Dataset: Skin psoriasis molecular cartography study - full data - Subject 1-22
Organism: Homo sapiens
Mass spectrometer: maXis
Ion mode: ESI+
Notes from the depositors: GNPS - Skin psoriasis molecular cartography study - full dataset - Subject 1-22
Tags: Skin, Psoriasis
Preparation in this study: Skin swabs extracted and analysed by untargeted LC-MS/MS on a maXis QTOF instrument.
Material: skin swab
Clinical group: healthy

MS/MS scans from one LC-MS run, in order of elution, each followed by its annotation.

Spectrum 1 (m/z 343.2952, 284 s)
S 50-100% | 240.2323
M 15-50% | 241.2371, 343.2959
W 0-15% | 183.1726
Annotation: Ion formula C19H39N2O3+; adduct and structure open. Likely class: Carboxylic acids and derivatives.
Assigned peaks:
- 240.2323 = C15H30NO+
- 343.2959 = C19H39N2O3+ precursor

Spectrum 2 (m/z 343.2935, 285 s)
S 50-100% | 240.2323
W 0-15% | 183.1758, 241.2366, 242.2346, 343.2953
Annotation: Ion formula C19H39N2O3+; adduct and structure open. Likely class: Carboxylic acids and derivatives.
Assigned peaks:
- 240.2323 = C15H30NO+
- 343.2953 = C19H39N2O3+ precursor

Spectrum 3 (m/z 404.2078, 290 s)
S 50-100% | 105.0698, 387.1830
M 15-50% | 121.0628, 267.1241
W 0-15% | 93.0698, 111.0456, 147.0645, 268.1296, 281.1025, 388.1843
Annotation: Likely formula C22H26O6 ([M+NH4]+, ion C22H30NO6+).
Assigned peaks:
- 93.0698 = C7H9+
- 105.0698 = C8H9+
- 147.0645 = C6H11O4+
- 267.1241 = C14H19O5+
- 281.1025 = C14H17O6+
Chance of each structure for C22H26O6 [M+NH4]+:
- Cc1ccc(C2OC3COC(c4ccc(C)cc4)OC3C(C(O)CO)O2)cc1 0.47
- Cc1cccc(C2OC3COC(c4cccc(C)c4)OC3C(C(O)CO)O2)c1 0.06
- Cc1ccccc1C1OC2COC(c3ccccc3C)OC2C(C(O)CO)O1 0.05
- Cc1ccc(C2OCC(C3OC(c4ccc(C)cc4)OC3C(O)CO)O2)cc1 0.04
- none of these 0.38

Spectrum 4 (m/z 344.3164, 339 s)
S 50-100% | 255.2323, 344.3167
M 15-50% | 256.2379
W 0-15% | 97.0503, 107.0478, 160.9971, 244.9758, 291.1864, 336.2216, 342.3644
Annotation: Ion formula C20H42NO3+; adduct and structure open.
Assigned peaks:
- 255.2323 = C16H31O2+
- 344.3167 = C20H42NO3+ precursor

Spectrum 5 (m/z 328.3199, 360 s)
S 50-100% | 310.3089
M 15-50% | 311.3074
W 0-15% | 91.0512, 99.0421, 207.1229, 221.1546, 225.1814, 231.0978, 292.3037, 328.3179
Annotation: Ion formula C20H42NO2+; adduct and structure open.
Assigned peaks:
- 310.3089 = C20H40NO+
- 328.3179 = C20H42NO2+ precursor

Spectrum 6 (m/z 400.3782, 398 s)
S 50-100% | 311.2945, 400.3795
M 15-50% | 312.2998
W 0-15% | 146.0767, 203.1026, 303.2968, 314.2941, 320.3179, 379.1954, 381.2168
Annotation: Ion formula C24H50NO3+; adduct and structure open.
Assigned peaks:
- 311.2945 = C20H39O2+
- 400.3795 = C24H50NO3+ precursor

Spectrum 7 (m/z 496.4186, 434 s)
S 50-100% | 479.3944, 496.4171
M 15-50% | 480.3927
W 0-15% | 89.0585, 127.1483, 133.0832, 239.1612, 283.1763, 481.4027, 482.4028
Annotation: Ion formula C26H58NO7+; adduct and structure open. Likely class: Organooxygen compounds.
Assigned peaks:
- 127.1483 = C9H19+
- 283.1763 = C12H27O7+
- 479.3944 = C26H55O7+
- 480.3927 = C25H54NO7+
- 496.4171 = C26H58NO7+ precursor

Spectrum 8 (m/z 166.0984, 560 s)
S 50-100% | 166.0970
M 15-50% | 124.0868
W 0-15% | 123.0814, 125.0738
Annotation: Likely formula C8H11N3O ([M+H]+, ion C8H12N3O+). Likely class: Organonitrogen compounds.
Assigned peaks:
- 124.0868 = C6H10N3+
- 166.0970 = C8H12N3O+ precursor
Chance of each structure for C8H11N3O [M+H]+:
- N-(4,6-dimethylpyrimidin-2-yl)acetamide, CC(=O)Nc1nc(C)cc(C)n1 0.05
- N-(2,5-dimethylpyrimidin-4-yl)acetamide, CC(=O)Nc1nc(C)ncc1C (in silico) 0.05
- none of these 0.90
